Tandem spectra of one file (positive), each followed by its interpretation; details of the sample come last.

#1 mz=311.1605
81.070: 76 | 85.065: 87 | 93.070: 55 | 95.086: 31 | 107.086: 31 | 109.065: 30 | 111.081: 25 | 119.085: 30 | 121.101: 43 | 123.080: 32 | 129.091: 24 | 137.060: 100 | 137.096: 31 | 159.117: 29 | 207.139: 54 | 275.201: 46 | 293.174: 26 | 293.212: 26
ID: The ion is C15H23N2O5+. This ion alone may not settle the call. Estimated probability 0.91. Retention 3.9 min.
Fragment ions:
  207.139: C13H19O2+ (C2H4N2O3 lost)
  159.117: C12H15+ (C3H8N2O5 lost)
  137.060: C8H9O2+ (C7H14N2O3 lost)
  129.091: C7H13O2+ (C8H10N2O3 lost)
  123.080: C8H11O+ (C7H12N2O4 lost)
  119.085: C9H11+ (C6H12N2O5 lost)
  111.081: C7H11O+
  109.065: C7H9O+
  107.086: C8H11+
  95.086: C7H11+
  93.070: C7H9+
  85.065: C5H9O+
  81.070: C6H9+

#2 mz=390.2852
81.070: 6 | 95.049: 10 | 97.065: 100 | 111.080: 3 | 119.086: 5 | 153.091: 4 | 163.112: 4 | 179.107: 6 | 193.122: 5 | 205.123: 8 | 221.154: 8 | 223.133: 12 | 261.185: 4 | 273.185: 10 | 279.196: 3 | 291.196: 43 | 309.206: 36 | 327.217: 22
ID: Likely formula C20H36O6 ([M+NH4]+, ion C20H40NO6+). Estimated probability 0.95. Retention 3.9 min.
Fragment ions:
  327.217: C18H31O5+ (C2H9NO lost)
  309.206: C18H29O4+ (C2H11NO2 lost)
  291.196: C18H27O3+ (C2H13NO3 lost)
  273.185: C18H25O2+ (C2H15NO4 lost)
  205.123: C13H17O2+ (C7H23NO4 lost)
  193.122: C12H17O2+ (C8H23NO4 lost)
  179.107: C11H15O2+
  163.112: C11H15O+
  119.086: C9H11+
  97.065: C6H9O+
  95.049: C6H7O+
  81.070: C6H9+

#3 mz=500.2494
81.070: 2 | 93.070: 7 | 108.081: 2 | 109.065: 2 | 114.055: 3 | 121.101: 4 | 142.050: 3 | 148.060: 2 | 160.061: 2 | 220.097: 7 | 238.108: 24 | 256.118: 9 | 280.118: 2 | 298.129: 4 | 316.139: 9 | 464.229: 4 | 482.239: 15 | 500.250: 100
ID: Tentative composition C24H38NO10+. Estimated probability 0.83. Retention 3.9 min.
Fragment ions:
  500.250: precursor
  482.239: C24H36NO9+ (H2O lost)
  464.229: C24H34NO8+ (2 H2O lost)
  316.139: C14H22NO7+ (C10H16O3 lost)
  298.129: C14H20NO6+
  280.118: C14H18NO5+
  256.118: C12H18NO5+
  238.108: C12H16NO4+
  220.097: C12H14NO3+
  160.061: C6H10NO4+
  148.060: C5H10NO4+
  142.050: C6H8NO3+
  114.055: C5H8NO2+
  109.065: C7H9O+
  108.081: C7H10N+
  93.070: C7H9+
  81.070: C6H9+

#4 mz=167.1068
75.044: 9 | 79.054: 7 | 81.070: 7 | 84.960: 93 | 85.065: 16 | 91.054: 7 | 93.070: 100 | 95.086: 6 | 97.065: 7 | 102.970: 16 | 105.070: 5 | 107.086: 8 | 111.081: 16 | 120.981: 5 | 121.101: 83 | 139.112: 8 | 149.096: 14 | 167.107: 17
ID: The ion is C10H15O2+. Estimated probability 1.00. Retention 4.0 min.
Fragment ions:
  167.107: precursor
  149.096: C10H13O+ (H2O lost)
  139.112: C9H15O+ (CO lost)
  111.081: C7H11O+ (C3H4O lost)
  107.086: C8H11+ (C2H4O2 lost)
  105.070: C8H9+ (C2H6O2 lost)
  97.065: C6H9O+ (C4H6O lost)
  95.086: C7H11+ (C3H4O2 lost)
  93.070: C7H9+ (C3H6O2 lost)
  91.054: C7H7+ (C3H8O2 lost)
  85.065: C5H9O+ (C5H6O lost)
  81.070: C6H9+ (C4H6O2 lost)
  79.054: C6H7+ (C4H8O2 lost)
  75.044: C3H7O2+ (C7H8 lost)

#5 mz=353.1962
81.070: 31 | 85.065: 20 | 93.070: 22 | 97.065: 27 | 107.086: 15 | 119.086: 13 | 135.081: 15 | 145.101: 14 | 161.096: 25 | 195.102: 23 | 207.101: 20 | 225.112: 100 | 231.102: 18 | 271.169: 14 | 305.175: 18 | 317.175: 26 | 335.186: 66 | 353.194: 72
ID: Unassigned. Retention 4.0 min.

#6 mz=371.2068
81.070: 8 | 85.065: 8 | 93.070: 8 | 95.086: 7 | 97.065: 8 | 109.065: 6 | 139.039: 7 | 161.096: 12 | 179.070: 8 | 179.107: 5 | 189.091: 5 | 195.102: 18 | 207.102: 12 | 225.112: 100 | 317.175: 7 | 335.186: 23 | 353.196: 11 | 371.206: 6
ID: The ion is C19H31O7+. Estimated probability 0.99. Retention 4.0 min.
Fragment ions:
  371.206: precursor
  353.196: C19H29O6+ (H2O lost)
  335.186: C19H27O5+ (2 H2O lost)
  317.175: C19H25O4+ (3 H2O lost)
  225.112: C12H17O4+ (C7H14O3 lost)
  207.102: C12H15O3+ (C7H16O4 lost)
  195.102: C11H15O3+ (C8H16O4 lost)
  189.091: C12H13O2+ (C7H18O5 lost)
  179.107: C11H15O2+ (C8H16O5 lost)
  179.070: C10H11O3+ (C9H20O4 lost)
  161.096: C11H13O+
  139.039: C7H7O3+
  109.065: C7H9O+
  97.065: C6H9O+
  95.086: C7H11+
  93.070: C7H9+
  85.065: C5H9O+
  81.070: C6H9+

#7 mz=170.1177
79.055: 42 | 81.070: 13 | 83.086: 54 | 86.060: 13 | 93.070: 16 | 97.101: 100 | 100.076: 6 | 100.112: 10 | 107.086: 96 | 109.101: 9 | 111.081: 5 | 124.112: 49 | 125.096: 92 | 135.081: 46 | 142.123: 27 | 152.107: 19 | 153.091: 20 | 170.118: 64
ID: The ion is C9H16NO2+. Estimated probability 1.00. Retention 4.0 min.
Fragment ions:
  170.118: precursor
  153.091: C9H13O2+ (NH3 lost)
  152.107: C9H14NO+ (H2O lost)
  142.123: C8H16NO+ (CO lost)
  135.081: C9H11O+ (H2O + NH3 lost)
  125.096: C8H13O+ (CH3NO lost)
  124.112: C8H14N+ (CH2O2 lost)
  111.081: C7H11O+ (C2H5NO lost)
  109.101: C8H13+ (CH3NO2 lost)
  107.086: C8H11+ (CH5NO2 lost)
  100.112: C6H14N+ (C3H2O2 lost)
  100.076: C5H10NO+ (C4H6O lost)
  97.101: C7H13+ (C2H3NO2 lost)
  93.070: C7H9+ (C2H7NO2 lost)
  86.060: C4H8NO+ (C5H8O lost)
  83.086: C6H11+ (C3H5NO2 lost)
  81.070: C6H9+ (C3H7NO2 lost)
  79.055: C6H7+ (C3H9NO2 lost)

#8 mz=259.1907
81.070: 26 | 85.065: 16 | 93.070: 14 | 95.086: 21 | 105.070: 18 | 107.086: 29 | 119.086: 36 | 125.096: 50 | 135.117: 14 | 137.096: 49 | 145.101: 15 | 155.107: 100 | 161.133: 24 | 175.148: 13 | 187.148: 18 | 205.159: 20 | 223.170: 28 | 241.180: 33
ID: Likely formula C14H26O4 ([M+H]+, ion C14H27O4+). Estimated probability 0.83. Retention 4.0 min.
Fragment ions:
  241.180: C14H25O3+ (H2O lost)
  223.170: C14H23O2+ (2 H2O lost)
  205.159: C14H21O+ (3 H2O lost)
  187.148: C14H19+ (H8O4 lost)
  175.148: C13H19+ (CH8O4 lost)
  161.133: C12H17+ (C2H10O4 lost)
  155.107: C9H15O2+ (C5H12O2 lost)
  145.101: C11H13+ (C3H14O4 lost)
  135.117: C10H15+ (C4H12O4 lost)
  125.096: C8H13O+ (C6H14O3 lost)
  119.086: C9H11+ (C5H16O4 lost)
  107.086: C8H11+ (C6H16O4 lost)
  105.070: C8H9+ (C6H18O4 lost)
  95.086: C7H11+ (C7H16O4 lost)
  93.070: C7H9+ (C7H18O4 lost)
  85.065: C5H9O+ (C9H18O3 lost)
  81.070: C6H9+ (C8H18O4 lost)

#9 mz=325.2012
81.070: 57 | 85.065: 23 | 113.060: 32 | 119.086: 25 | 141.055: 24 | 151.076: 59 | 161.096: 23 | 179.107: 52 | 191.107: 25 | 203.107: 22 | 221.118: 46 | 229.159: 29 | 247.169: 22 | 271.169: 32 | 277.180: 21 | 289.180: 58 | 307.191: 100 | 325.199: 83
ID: Unknown. Retention 4.0 min.

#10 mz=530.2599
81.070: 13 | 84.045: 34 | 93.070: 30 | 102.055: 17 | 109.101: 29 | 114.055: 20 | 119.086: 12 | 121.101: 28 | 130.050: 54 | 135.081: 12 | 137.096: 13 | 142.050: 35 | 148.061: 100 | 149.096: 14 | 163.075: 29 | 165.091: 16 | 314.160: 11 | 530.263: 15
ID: Tentative composition C25H40NO11+. Estimated probability 0.80. Retention 4.0 min.
Fragment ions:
  530.263: precursor
  314.160: C15H24NO6+
  165.091: C10H13O2+
  163.075: C10H11O2+
  149.096: C10H13O+
  148.061: C5H10NO4+
  142.050: C6H8NO3+
  135.081: C9H11O+
  130.050: C5H8NO3+
  119.086: C9H11+
  114.055: C5H8NO2+
  109.101: C8H13+
  102.055: C4H8NO2+
  93.070: C7H9+
  84.045: C4H6NO+
  81.070: C6H9+

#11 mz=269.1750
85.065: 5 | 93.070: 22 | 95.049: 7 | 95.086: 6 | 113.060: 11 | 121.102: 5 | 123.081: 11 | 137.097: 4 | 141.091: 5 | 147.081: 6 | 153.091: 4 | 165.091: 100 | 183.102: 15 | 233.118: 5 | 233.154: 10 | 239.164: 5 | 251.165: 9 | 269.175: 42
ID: The ion is C15H25O4+. Estimated probability 1.00. Retention 4.0 min.
Fragment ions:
  269.175: precursor
  251.165: C15H23O3+ (H2O lost)
  239.164: C14H23O3+ (CH2O lost)
  233.154: C15H21O2+ (2 H2O lost)
  183.102: C10H15O3+ (C5H10O lost)
  165.091: C10H13O2+ (C5H12O2 lost)
  153.091: C9H13O2+ (C6H12O2 lost)
  147.081: C10H11O+ (C5H14O3 lost)
  141.091: C8H13O2+ (C7H12O2 lost)
  123.081: C8H11O+ (C7H14O3 lost)
  113.060: C6H9O2+ (C9H16O2 lost)
  95.086: C7H11+ (C8H14O4 lost)
  95.049: C6H7O+ (C9H18O3 lost)
  93.070: C7H9+ (C8H16O4 lost)
  85.065: C5H9O+ (C10H16O3 lost)

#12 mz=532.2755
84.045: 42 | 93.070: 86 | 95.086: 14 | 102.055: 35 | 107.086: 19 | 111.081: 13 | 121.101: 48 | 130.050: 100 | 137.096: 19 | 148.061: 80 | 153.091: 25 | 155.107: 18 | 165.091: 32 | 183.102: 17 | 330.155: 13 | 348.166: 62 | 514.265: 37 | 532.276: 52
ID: Tentative composition C25H42NO11+. Estimated probability 0.84. Retention 4.0 min.
Fragment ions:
  532.276: precursor
  514.265: C25H40NO10+ (H2O lost)
  348.166: C15H26NO8+ (C10H16O3 lost)
  330.155: C15H24NO7+
  183.102: C10H15O3+
  165.091: C10H13O2+
  155.107: C9H15O2+
  153.091: C9H13O2+
  148.061: C5H10NO4+
  130.050: C5H8NO3+
  111.081: C7H11O+
  107.086: C8H11+
  102.055: C4H8NO2+
  95.086: C7H11+
  93.070: C7H9+
  84.045: C4H6NO+

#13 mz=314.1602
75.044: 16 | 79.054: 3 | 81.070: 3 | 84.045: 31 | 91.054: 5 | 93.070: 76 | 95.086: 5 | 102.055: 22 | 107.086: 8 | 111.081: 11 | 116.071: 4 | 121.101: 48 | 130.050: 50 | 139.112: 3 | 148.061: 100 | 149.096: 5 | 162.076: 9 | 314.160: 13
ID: [M+H]+ of C15H23NO6; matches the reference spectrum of CC(=CCNC(CCC(=O)O)C(=O)O)CCC=C(C)C(=O)O. Retention 4.1 min.
Fragment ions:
  314.160: precursor
  149.096: C10H13O+ (C5H11NO5 lost)
  148.061: C5H10NO4+ (C10H14O2 lost)
  139.112: C9H15O+ (C6H9NO5 lost)
  130.050: C5H8NO3+ (C10H16O3 lost)
  111.081: C7H11O+
  107.086: C8H11+
  102.055: C4H8NO2+
  95.086: C7H11+
  93.070: C7H9+
  91.054: C7H7+
  84.045: C4H6NO+
  81.070: C6H9+
  79.054: C6H7+
  75.044: C3H7O2+

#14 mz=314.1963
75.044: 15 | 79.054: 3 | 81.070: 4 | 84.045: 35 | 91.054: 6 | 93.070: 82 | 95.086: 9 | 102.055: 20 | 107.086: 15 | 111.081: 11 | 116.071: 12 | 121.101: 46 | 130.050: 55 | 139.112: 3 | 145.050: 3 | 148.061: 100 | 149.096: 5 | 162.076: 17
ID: Likely formula C16H27NO5 ([M+H]+, ion C16H28NO5+). Likely class: Carboxylic acids and derivatives. Estimated probability 0.92. Retention 4.1 min.
Fragment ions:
  162.076: C6H12NO4+ (C10H16O lost)
  149.096: C10H13O+ (C6H15NO4 lost)
  148.061: C5H10NO4+ (C11H18O lost)
  130.050: C5H8NO3+ (C11H20O2 lost)
  116.071: C5H10NO2+ (C11H18O3 lost)
  111.081: C7H11O+
  107.086: C8H11+
  102.055: C4H8NO2+
  95.086: C7H11+
  93.070: C7H9+
  91.054: C7H7+
  84.045: C4H6NO+
  75.044: C3H7O2+

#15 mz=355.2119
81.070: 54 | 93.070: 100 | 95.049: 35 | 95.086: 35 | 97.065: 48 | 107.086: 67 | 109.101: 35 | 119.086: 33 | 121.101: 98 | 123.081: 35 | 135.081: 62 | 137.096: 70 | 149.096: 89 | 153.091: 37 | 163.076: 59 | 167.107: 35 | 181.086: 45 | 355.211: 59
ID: The ion is C19H31O6+. Estimated probability 1.00. Retention 4.1 min.
Fragment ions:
  355.211: precursor
  181.086: C10H13O3+ (C9H18O3 lost)
  167.107: C10H15O2+ (C9H16O4 lost)
  163.076: C10H11O2+ (C9H20O4 lost)
  153.091: C9H13O2+
  149.096: C10H13O+
  135.081: C9H11O+
  123.081: C8H11O+
  119.086: C9H11+
  109.101: C8H13+
  107.086: C8H11+
  97.065: C6H9O+
  95.086: C7H11+
  95.049: C6H7O+
  93.070: C7H9+
  81.070: C6H9+

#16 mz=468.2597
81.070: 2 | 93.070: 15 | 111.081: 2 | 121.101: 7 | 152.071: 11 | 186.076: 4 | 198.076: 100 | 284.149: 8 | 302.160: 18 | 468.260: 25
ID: Tentative composition C24H38NO8+. Estimated probability 0.65. Retention 4.1 min.
Fragment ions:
  468.260: precursor
  302.160: C14H24NO6+ (C10H14O2 lost)
  284.149: C14H22NO5+ (C10H16O3 lost)
  198.076: C9H12NO4+
  152.071: C8H10NO2+
  93.070: C7H9+

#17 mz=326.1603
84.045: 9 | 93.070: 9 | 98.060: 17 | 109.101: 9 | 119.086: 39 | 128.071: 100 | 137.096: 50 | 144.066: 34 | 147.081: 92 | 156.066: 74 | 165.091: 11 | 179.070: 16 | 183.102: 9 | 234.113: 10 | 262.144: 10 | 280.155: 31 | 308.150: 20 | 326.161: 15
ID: The ion is C16H24NO6+. Estimated probability 0.99. Retention 4.1 min.
Fragment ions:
  326.161: precursor
  308.150: C16H22NO5+ (H2O lost)
  280.155: C15H22NO4+ (CH2O2 lost)
  262.144: C15H20NO3+ (CH2O2 + H2O lost)
  234.113: C13H16NO3+ (C3H8O3 lost)
  183.102: C10H15O3+ (C6H9NO3 lost)
  179.070: C10H11O3+ (C6H13NO3 lost)
  165.091: C10H13O2+ (C6H11NO4 lost)
  156.066: C7H10NO3+ (C9H14O3 lost)
  147.081: C10H11O+ (C6H13NO5 lost)
  144.066: C6H10NO3+ (C10H14O3 lost)
  128.071: C6H10NO2+ (C10H14O4 lost)
  119.086: C9H11+
  109.101: C8H13+
  98.060: C5H8NO+
  93.070: C7H9+
  84.045: C4H6NO+

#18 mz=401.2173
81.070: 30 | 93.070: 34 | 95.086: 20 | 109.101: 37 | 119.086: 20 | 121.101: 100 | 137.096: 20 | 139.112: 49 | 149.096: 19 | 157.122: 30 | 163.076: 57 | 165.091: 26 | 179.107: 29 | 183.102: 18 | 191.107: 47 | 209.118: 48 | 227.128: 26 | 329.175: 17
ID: Tentative composition C20H33O8+. Estimated probability 0.70. Retention 4.1 min.
Fragment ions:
  329.175: C20H25O4+ (H8O4 lost)
  227.128: C12H19O4+ (C8H14O4 lost)
  209.118: C12H17O3+ (C8H16O5 lost)
  191.107: C12H15O2+
  183.102: C10H15O3+
  179.107: C11H15O2+
  165.091: C10H13O2+
  163.076: C10H11O2+
  157.122: C9H17O2+
  149.096: C10H13O+
  139.112: C9H15O+
  119.086: C9H11+
  109.101: C8H13+
  95.086: C7H11+
  93.070: C7H9+
  81.070: C6H9+

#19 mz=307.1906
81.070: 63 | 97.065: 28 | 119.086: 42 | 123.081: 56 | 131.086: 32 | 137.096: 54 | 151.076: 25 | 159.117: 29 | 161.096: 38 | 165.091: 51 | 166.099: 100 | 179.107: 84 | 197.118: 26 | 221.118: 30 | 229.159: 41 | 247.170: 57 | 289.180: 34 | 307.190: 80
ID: The ion is C18H27O4+. Estimated probability 0.98. Retention 4.1 min.
Fragment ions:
  307.190: precursor
  289.180: C18H25O3+ (H2O lost)
  247.170: C16H23O2+ (C2H4O2 lost)
  229.159: C16H21O+ (C2H6O3 lost)
  221.118: C13H17O3+ (C5H10O lost)
  197.118: C11H17O3+ (C7H10O lost)
  179.107: C11H15O2+ (C7H12O2 lost)
  166.099: C10H14O2+•
  165.091: C10H13O2+ (C8H14O2 lost)
  161.096: C11H13O+ (C7H14O3 lost)
  159.117: C12H15+ (C6H12O4 lost)
  151.076: C9H11O2+ (C9H16O2 lost)
  131.086: C10H11+ (C8H16O4 lost)
  123.081: C8H11O+ (C10H16O3 lost)
  119.086: C9H11+ (C9H16O4 lost)
  97.065: C6H9O+
  81.070: C6H9+

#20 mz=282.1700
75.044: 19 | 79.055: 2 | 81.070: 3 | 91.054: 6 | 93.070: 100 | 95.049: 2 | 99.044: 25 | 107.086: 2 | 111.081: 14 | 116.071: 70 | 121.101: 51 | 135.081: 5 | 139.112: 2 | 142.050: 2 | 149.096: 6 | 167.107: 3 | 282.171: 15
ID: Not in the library, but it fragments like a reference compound (CC(=CCNC(CCC(=O)O)C(=O)O)CCC=C(C)C(=O)O) offset by -31.9898 = -O2. Ion C15H24NO4+, neutral C15H23NO4. Likely change: two oxygens fewer. Treat the relationship as a lead only. Retention 4.2 min.
Fragment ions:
  282.171: precursor
  167.107: C10H15O2+ (C5H9NO2 lost)
  149.096: C10H13O+ (C5H11NO3 lost)
  139.112: C9H15O+ (C6H9NO3 lost)
  116.071: C5H10NO2+ (C10H14O2 lost)
  111.081: C7H11O+ (C8H13NO3 lost)
  107.086: C8H11+ (C7H13NO4 lost)
  95.049: C6H7O+ (C9H17NO3 lost)
  93.070: C7H9+ (C8H15NO4 lost)
  91.054: C7H7+ (C8H17NO4 lost)
  81.070: C6H9+
  79.055: C6H7+
  75.044: C3H7O2+

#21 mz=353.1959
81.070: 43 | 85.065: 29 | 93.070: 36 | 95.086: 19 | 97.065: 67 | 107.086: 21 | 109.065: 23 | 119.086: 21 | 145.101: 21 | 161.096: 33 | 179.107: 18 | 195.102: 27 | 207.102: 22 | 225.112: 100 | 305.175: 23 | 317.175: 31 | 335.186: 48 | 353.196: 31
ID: The ion is C19H29O6+. Estimated probability 0.99. Retention 4.2 min.
Fragment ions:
  353.196: precursor
  335.186: C19H27O5+ (H2O lost)
  317.175: C19H25O4+ (2 H2O lost)
  305.175: C18H25O4+ (CH4O2 lost)
  225.112: C12H17O4+ (C7H12O2 lost)
  207.102: C12H15O3+ (C7H14O3 lost)
  195.102: C11H15O3+ (C8H14O3 lost)
  179.107: C11H15O2+ (C8H14O4 lost)
  161.096: C11H13O+ (C8H16O5 lost)
  145.101: C11H13+
  119.086: C9H11+
  109.065: C7H9O+
  107.086: C8H11+
  97.065: C6H9O+
  95.086: C7H11+
  93.070: C7H9+
  85.065: C5H9O+
  81.070: C6H9+

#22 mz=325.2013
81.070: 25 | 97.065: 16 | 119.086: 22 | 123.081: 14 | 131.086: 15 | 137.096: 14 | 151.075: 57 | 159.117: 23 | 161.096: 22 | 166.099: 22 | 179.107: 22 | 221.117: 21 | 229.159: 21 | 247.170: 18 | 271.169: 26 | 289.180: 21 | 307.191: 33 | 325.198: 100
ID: No annotation. Retention 4.2 min.

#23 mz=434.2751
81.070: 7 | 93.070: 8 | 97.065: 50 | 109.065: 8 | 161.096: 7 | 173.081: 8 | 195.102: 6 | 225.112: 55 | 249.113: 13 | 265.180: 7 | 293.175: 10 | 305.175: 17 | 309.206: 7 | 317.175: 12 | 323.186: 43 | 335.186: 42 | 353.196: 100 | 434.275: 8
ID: Likely formula C21H36O8 ([M+NH4]+, ion C21H40NO8+). Estimated probability 0.95. Retention 4.2 min.
Fragment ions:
  434.275: precursor
  353.196: C19H29O6+ (C2H11NO2 lost)
  335.186: C19H27O5+ (C2H13NO3 lost)
  323.186: C18H27O5+ (C3H13NO3 lost)
  317.175: C19H25O4+ (C2H15NO4 lost)
  309.206: C18H29O4+ (C3H11NO4 lost)
  305.175: C18H25O4+ (C3H15NO4 lost)
  225.112: C12H17O4+
  195.102: C11H15O3+
  173.081: C8H13O4+
  161.096: C11H13O+
  109.065: C7H9O+
  97.065: C6H9O+
  93.070: C7H9+
  81.070: C6H9+

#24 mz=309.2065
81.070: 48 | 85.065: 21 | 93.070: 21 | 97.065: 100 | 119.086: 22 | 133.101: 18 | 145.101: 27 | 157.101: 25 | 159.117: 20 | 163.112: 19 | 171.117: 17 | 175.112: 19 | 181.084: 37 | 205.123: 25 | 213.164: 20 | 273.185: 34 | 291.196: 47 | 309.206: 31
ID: The ion is C18H29O4+. Estimated probability 0.99. Retention 4.3 min.
Fragment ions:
  309.206: precursor
  291.196: C18H27O3+ (H2O lost)
  273.185: C18H25O2+ (2 H2O lost)
  213.164: C16H21+ (C2H8O4 lost)
  205.123: C13H17O2+ (C5H12O2 lost)
  175.112: C12H15O+ (C6H14O3 lost)
  163.112: C11H15O+ (C7H14O3 lost)
  159.117: C12H15+ (C6H14O4 lost)
  157.101: C12H13+ (C6H16O4 lost)
  145.101: C11H13+ (C7H16O4 lost)
  133.101: C10H13+ (C8H16O4 lost)
  119.086: C9H11+ (C9H18O4 lost)
  97.065: C6H9O+
  93.070: C7H9+
  85.065: C5H9O+
  81.070: C6H9+

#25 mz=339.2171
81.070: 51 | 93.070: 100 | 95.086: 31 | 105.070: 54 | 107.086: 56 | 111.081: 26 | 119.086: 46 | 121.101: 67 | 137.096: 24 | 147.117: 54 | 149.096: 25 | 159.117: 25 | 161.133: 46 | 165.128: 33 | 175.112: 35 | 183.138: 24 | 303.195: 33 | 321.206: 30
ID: The ion is C19H31O5+. Estimated probability 1.00. Retention 4.3 min.
Fragment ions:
  321.206: C19H29O4+ (H2O lost)
  303.195: C19H27O3+ (2 H2O lost)
  183.138: C11H19O2+ (C8H12O3 lost)
  175.112: C12H15O+ (C7H16O4 lost)
  165.128: C11H17O+ (C8H14O4 lost)
  161.133: C12H17+ (C7H14O5 lost)
  159.117: C12H15+ (C7H16O5 lost)
  149.096: C10H13O+ (C9H18O4 lost)
  147.117: C11H15+ (C8H16O5 lost)
  119.086: C9H11+
  111.081: C7H11O+
  107.086: C8H11+
  105.070: C8H9+
  95.086: C7H11+
  93.070: C7H9+
  81.070: C6H9+

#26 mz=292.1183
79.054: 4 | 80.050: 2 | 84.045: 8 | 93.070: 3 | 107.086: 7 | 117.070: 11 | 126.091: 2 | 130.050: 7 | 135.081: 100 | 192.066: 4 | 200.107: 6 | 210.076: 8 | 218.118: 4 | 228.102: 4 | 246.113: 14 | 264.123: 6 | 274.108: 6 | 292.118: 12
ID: The ion is C15H18NO5+. Likely class: Carboxylic acids and derivatives. Possibly formed in the source. Estimated probability 0.99. Retention 4.3 min.
Fragment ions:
  292.118: precursor
  274.108: C15H16NO4+ (H2O lost)
  264.123: C14H18NO4+ (CO lost)
  246.113: C14H16NO3+ (CH2O2 lost)
  228.102: C14H14NO2+ (CH2O2 + H2O lost)
  210.076: C10H12NO4+ (C5H6O lost)
  200.107: C13H14NO+ (C2H4O4 lost)
  135.081: C9H11O+ (C6H7NO4 lost)
  130.050: C5H8NO3+ (C10H10O2 lost)
  117.070: C9H9+ (C6H9NO5 lost)
  107.086: C8H11+ (C7H7NO5 lost)
  84.045: C4H6NO+

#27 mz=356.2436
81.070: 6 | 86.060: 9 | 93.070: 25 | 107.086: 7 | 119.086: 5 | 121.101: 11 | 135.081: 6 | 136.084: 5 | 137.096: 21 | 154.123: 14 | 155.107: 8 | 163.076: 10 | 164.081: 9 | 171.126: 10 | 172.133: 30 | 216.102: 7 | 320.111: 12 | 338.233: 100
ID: The ion is C19H34NO5+. Estimated probability 0.99. Retention 4.3 min.
Fragment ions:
  338.233: C19H32NO4+ (H2O lost)
  172.133: C9H18NO2+ (C10H16O3 lost)
  163.076: C10H11O2+ (C9H23NO3 lost)
  155.107: C9H15O2+
  154.123: C9H16NO+
  135.081: C9H11O+
  119.086: C9H11+
  107.086: C8H11+
  93.070: C7H9+
  86.060: C4H8NO+
  81.070: C6H9+

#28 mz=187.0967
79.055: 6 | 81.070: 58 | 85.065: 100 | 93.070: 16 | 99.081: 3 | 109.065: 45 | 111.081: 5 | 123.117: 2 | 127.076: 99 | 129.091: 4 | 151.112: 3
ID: Likely formula C9H14O4 ([M+H]+, ion C9H15O4+). Estimated probability 0.89. Retention 4.3 min.
Fragment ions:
  129.091: C7H13O2+ (C2H2O2 lost)
  127.076: C7H11O2+ (C2H4O2 lost)
  111.081: C7H11O+ (C2H4O3 lost)
  109.065: C7H9O+ (C2H6O3 lost)
  93.070: C7H9+ (C2H6O4 lost)
  85.065: C5H9O+ (C4H6O3 lost)
  81.070: C6H9+ (C3H6O4 lost)
  79.055: C6H7+ (C3H8O4 lost)

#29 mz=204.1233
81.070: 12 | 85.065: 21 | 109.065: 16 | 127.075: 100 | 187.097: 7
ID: The ion is C9H18NO4+. Estimated probability 1.00. Retention 4.3 min.
Fragment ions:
  187.097: C9H15O4+ (NH3 lost)
  127.075: C7H11O2+ (C2H7NO2 lost)
  109.065: C7H9O+ (C2H9NO3 lost)
  85.065: C5H9O+ (C4H9NO3 lost)
  81.070: C6H9+ (C3H9NO4 lost)

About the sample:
MS platform: Q Exactive
This injection: method: Q Exactive; material: 7'-COOH-L-NGG; run type: standard
Study: 220420 PcuspJA EnvMetabOrbi
MassIVE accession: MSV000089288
